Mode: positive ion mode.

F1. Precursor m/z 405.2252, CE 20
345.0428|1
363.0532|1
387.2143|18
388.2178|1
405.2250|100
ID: C21H34NaO6+; most likely C21H34O6 as [M+Na]+. No structure assigned. Confidence 0.98.
Assigned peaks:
m/z 387.2143 C21H32NaO5+ loss of H2O
m/z 405.2250 precursor

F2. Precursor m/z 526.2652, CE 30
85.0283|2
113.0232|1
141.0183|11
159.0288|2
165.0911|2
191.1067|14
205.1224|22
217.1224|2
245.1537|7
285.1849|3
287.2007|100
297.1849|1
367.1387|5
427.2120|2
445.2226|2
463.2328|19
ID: C26H40NO10+; most likely C26H36O10 as [M+NH4]+. No structure assigned. Confidence 0.93.
Assigned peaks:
m/z 141.0183 C6H5O4+
m/z 191.1067 C12H15O2+
m/z 205.1224 C13H17O2+
m/z 245.1537 C16H21O2+
m/z 287.2007 C19H27O2+
m/z 367.1387 C18H23O8+
m/z 463.2328 C25H35O8+ loss of CH5NO2

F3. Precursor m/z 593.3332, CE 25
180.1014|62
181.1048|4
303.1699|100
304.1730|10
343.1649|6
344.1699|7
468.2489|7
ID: C33H45N4O6+; most likely C33H44N4O6 as [M+H]+. No structure assigned. Likely class: Tetrapyrroles and derivatives. Confidence 0.98.
Assigned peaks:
m/z 180.1014 C10H14NO2+
m/z 303.1699 C17H23N2O3+
m/z 343.1649 C19H23N2O4+
m/z 468.2489 C26H34N3O5+
Possible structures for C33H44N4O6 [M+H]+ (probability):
Urobilinogen, CCC1=C(C)C(Cc2[nH]c(Cc3[nH]c(CC4NC(=O)C(C)=C4CC)c(C)c3CCC(=O)O)c(CCC(=O)O)c2C)NC1=O, p=0.47
CCC1=C(C)C(Cc2[nH]c(Cc3[nH]c(CC4NC(=O)C(CC)=C4C)c(C)c3CCC(=O)O)c(CCC(=O)O)c2C)NC1=O, p=0.14
none of these, p=0.39

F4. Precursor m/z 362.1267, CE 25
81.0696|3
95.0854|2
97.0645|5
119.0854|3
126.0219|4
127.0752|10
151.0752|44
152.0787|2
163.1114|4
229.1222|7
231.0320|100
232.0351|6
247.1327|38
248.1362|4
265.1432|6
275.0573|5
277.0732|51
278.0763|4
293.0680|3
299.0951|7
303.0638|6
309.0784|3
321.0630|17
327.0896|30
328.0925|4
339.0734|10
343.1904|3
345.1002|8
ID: C15H24NO7S+; most likely C15H20O7S as [M+NH4]+. No structure assigned. Confidence 0.94.
Assigned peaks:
m/z 97.0645 C6H9O+
m/z 127.0752 C7H11O2+
m/z 151.0752 C9H11O2+
m/z 231.0320 C9H11O5S+
m/z 265.1432 C15H21O4+ loss of H3NO3S
m/z 299.0951 C14H19O5S+ loss of CH5NO2
m/z 327.0896 C15H19O6S+ loss of H2O + NH3
m/z 345.1002 C15H21O7S+ loss of NH3
Possible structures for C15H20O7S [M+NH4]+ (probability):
gamma-CEHC sulfate, Cc1c(OS(=O)(=O)O)cc2c(c1C)OC(C)(CCC(=O)O)CC2, p=0.49
CC1(CCC(=O)O)CCc2cccc(CCOS(=O)(=O)O)c2O1, p=0.03
none of these, p=0.48

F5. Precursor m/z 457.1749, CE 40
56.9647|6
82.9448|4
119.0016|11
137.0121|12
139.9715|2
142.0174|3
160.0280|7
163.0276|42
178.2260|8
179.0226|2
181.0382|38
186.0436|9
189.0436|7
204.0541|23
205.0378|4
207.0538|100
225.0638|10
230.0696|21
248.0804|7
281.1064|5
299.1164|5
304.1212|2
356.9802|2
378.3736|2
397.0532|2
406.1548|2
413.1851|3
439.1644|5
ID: Formula C20H21FN8O4 ([M+H]+), rings plus double bonds: 14. No structure assigned.
Assigned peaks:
m/z 230.0696 C7H9FN5O3+
m/z 439.1644 C20H20FN8O3+ loss of H2O

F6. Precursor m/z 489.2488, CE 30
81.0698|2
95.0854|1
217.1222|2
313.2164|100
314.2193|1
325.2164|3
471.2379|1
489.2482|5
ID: Best ion formula, uncertain: C27H37O8+. Confidence 0.77.
Assigned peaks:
m/z 313.2164 C21H29O2+
m/z 489.2482 precursor

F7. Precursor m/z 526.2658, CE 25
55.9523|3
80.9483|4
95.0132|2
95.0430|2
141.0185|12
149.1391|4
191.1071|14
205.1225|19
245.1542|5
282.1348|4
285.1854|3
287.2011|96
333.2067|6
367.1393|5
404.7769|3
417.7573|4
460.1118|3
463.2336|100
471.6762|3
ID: C26H40NO10+; most likely C26H36O10 as [M+NH4]+. No structure assigned. Confidence 0.90.
Assigned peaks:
m/z 141.0185 C6H5O4+
m/z 191.1071 C12H15O2+
m/z 205.1225 C13H17O2+
m/z 245.1542 C16H21O2+
m/z 287.2011 C19H27O2+
m/z 333.2067 C20H29O4+
m/z 367.1393 C18H23O8+
m/z 463.2336 C25H35O8+ loss of CH5NO2

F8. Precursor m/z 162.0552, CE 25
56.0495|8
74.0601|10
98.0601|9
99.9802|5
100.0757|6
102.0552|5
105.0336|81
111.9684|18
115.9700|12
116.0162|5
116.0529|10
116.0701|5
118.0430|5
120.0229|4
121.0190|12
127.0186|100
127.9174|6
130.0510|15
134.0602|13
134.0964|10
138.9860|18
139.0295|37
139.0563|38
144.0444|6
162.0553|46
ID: The ion is C9H8NO2+. Confidence 1.00.
Assigned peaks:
m/z 105.0336 C7H5O+ loss of C2H3NO
m/z 134.0602 C8H8NO+ loss of CO
m/z 144.0444 C9H6NO+ loss of H2O
m/z 162.0553 precursor
Possible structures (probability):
Hippuric acid, O=C(O)CNC(=O)c1ccccc1 as [M+H-H2O]+, p=0.41
2-phenyloxazol-5(4H)-one, O=C1CN=C(c2ccccc2)O1 as [M+H]+, p=0.04
none of these, p=0.55

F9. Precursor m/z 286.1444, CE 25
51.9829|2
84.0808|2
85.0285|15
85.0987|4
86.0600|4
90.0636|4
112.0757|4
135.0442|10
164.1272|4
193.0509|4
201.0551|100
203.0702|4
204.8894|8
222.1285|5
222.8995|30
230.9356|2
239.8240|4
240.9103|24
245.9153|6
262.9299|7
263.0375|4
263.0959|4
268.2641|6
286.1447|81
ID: The ion is C17H20NO3+. Likely class: Benzodioxoles. Confidence 0.99.
Assigned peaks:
m/z 85.0285 C4H5O2+
m/z 86.0600 C4H8NO+
m/z 112.0757 C6H10NO+
m/z 135.0442 C8H7O2+
m/z 201.0551 C12H9O3+ loss of C5H11N
m/z 203.0702 C12H11O3+ loss of C5H9N
m/z 222.1285 C16H16N+ loss of CH2O2 + H2O
m/z 286.1447 precursor

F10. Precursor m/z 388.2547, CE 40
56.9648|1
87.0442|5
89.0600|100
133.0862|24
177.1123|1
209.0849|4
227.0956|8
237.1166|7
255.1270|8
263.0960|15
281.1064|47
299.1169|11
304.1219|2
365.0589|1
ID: The ion is C16H38NO9+. This ion alone may not settle the call. Confidence 0.96.
Assigned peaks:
m/z 87.0442 C4H7O2+
m/z 89.0600 C4H9O2+
m/z 133.0862 C6H13O3+

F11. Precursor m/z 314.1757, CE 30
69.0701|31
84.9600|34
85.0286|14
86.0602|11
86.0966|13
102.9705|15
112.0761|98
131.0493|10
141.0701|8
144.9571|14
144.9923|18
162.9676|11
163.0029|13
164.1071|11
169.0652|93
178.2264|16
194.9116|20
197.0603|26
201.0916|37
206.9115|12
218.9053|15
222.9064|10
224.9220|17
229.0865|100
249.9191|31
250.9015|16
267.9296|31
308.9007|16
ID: The ion is C19H24NO3+. Confidence 0.92.
Assigned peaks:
m/z 69.0701 C5H9+
m/z 85.0286 C4H5O2+
m/z 86.0602 C4H8NO+
m/z 86.0966 C5H12N+
m/z 112.0761 C6H10NO+
m/z 131.0493 C9H7O+
m/z 141.0701 C11H9+
m/z 164.1071 C10H14NO+
m/z 169.0652 C12H9O+
m/z 197.0603 C13H9O2+
m/z 201.0916 C13H13O2+
m/z 229.0865 C14H13O3+ loss of C5H11N

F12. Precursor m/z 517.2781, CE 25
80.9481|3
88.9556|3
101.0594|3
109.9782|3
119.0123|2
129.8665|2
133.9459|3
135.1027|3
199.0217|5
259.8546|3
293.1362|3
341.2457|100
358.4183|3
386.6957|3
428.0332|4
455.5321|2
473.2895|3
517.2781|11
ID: The ion is C27H42NaO8+. Confidence 0.96.
Assigned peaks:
m/z 199.0217 C6H8NaO6+
m/z 341.2457 C21H34NaO2+
m/z 517.2781 precursor

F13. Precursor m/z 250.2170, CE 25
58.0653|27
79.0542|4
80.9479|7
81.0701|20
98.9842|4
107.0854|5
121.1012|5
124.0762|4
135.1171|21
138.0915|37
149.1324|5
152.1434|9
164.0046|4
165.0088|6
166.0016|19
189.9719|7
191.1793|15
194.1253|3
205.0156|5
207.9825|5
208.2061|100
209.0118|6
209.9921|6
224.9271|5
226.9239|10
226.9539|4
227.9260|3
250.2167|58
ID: The ion is C16H28NO+. Confidence 0.99.
Assigned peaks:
m/z 58.0653 C3H8N+
m/z 79.0542 C6H7+
m/z 81.0701 C6H9+
m/z 107.0854 C8H11+
m/z 121.1012 C9H13+
m/z 135.1171 C10H15+
m/z 138.0915 C8H12NO+
m/z 149.1324 C11H17+
m/z 152.1434 C10H18N+ loss of C6H10O
m/z 191.1793 C14H23+ loss of C2H5NO
m/z 208.2061 C14H26N+ loss of C2H2O
m/z 250.2167 precursor

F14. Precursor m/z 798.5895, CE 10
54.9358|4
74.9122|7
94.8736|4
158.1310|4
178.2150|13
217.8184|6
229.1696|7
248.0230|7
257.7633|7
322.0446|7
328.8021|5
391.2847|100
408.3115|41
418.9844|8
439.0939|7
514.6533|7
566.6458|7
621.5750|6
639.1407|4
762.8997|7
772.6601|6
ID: The ion is C48H80NO8+. This ion alone may not settle the call. Confidence 0.97.
Assigned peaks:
m/z 391.2847 C24H39O4+
m/z 408.3115 C24H42NO4+

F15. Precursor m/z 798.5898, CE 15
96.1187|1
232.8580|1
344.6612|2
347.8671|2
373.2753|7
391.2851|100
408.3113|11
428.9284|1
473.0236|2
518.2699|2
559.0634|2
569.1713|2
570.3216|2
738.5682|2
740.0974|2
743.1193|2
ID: The ion is C48H80NO8+. This ion alone may not settle the call. Confidence 0.97.
Assigned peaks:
m/z 373.2753 C24H37O3+
m/z 391.2851 C24H39O4+
m/z 408.3113 C24H42NO4+

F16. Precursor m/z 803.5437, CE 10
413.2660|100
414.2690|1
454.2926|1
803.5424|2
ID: The ion is C48H76NaO8+. Likely class: Steroids and steroid derivatives. Confidence 0.99.
Assigned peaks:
m/z 413.2660 C24H38NaO4+
m/z 803.5424 precursor

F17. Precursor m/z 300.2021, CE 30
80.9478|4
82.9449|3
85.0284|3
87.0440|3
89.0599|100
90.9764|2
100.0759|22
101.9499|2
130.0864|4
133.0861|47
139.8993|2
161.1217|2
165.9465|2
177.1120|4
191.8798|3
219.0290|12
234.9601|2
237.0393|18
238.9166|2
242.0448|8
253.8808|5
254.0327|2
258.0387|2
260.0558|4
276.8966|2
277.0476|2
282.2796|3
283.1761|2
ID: The ion is C12H30NO7+. Confidence 0.96.
Assigned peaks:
m/z 89.0599 C4H9O2+
m/z 133.0861 C6H13O3+

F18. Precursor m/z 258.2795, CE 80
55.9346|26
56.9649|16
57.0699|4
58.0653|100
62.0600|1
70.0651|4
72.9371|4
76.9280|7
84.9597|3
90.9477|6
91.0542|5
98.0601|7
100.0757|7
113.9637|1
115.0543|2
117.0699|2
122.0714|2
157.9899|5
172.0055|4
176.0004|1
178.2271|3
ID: The ion is C16H36NO+. Confidence 0.90.
Assigned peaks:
m/z 57.0699 C4H9+
m/z 58.0653 C3H8N+

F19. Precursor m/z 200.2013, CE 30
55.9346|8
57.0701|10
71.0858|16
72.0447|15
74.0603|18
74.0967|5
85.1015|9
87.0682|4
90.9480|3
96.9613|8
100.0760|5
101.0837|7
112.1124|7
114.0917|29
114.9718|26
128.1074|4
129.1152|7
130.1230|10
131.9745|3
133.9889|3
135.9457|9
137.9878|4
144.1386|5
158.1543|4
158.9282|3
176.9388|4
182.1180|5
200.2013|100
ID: C12H26NO+; most likely C12H25NO as [M+H]+. No structure assigned. Confidence 0.99.
Assigned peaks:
m/z 57.0701 C4H9+
m/z 71.0858 C5H11+
m/z 72.0447 C3H6NO+
m/z 74.0603 C3H8NO+
m/z 74.0967 C4H12N+
m/z 85.1015 C6H13+
m/z 100.0760 C5H10NO+
m/z 112.1124 C7H14N+ loss of C5H12O
m/z 114.0917 C6H12NO+ loss of C6H14
m/z 128.1074 C7H14NO+ loss of C5H12
m/z 130.1230 C7H16NO+ loss of C5H10
m/z 144.1386 C8H18NO+ loss of C4H8
m/z 158.1543 C9H20NO+ loss of C3H6
m/z 200.2013 precursor

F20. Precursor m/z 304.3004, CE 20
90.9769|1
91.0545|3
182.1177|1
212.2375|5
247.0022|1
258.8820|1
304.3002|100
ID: Benzododecinium, CCCCCCCCCCCC[N+](C)(C)Cc1ccccc1 or a close isomer (C21H38N, [M]+). Likely class: Benzene and substituted derivatives. Confidence 0.93.
Assigned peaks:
m/z 91.0545 C7H7+
m/z 212.2375 C14H30N+ loss of C7H8
m/z 304.3002 precursor
Possible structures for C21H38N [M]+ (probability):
Benzododecinium, CCCCCCCCCCCC[N+](C)(C)Cc1ccccc1, p=0.93
none of these, p=0.07

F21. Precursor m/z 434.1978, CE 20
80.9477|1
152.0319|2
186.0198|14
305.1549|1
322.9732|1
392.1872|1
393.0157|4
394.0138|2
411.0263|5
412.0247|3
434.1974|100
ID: C21H33NNaO5S+; most likely C21H33NO5S as [M+Na]+. No structure assigned. Likely class: Carboxylic acids and derivatives. Confidence 0.96.
Assigned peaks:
m/z 152.0319 C5H7NNaO3+
m/z 305.1549 C16H26NaO2S+
m/z 434.1974 precursor

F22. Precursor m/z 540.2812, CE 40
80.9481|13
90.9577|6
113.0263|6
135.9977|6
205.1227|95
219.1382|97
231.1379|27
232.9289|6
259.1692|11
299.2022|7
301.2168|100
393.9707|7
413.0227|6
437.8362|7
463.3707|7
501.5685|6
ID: C27H42NO10+; most likely C27H38O10 as [M+NH4]+. No structure assigned. Likely class: Prenol lipids. Confidence 0.95.
Assigned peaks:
m/z 205.1227 C13H17O2+
m/z 219.1382 C14H19O2+
m/z 231.1379 C15H19O2+
m/z 259.1692 C17H23O2+
m/z 301.2168 C20H29O2+

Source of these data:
Species named by the depositors: Homo sapiens
Dataset: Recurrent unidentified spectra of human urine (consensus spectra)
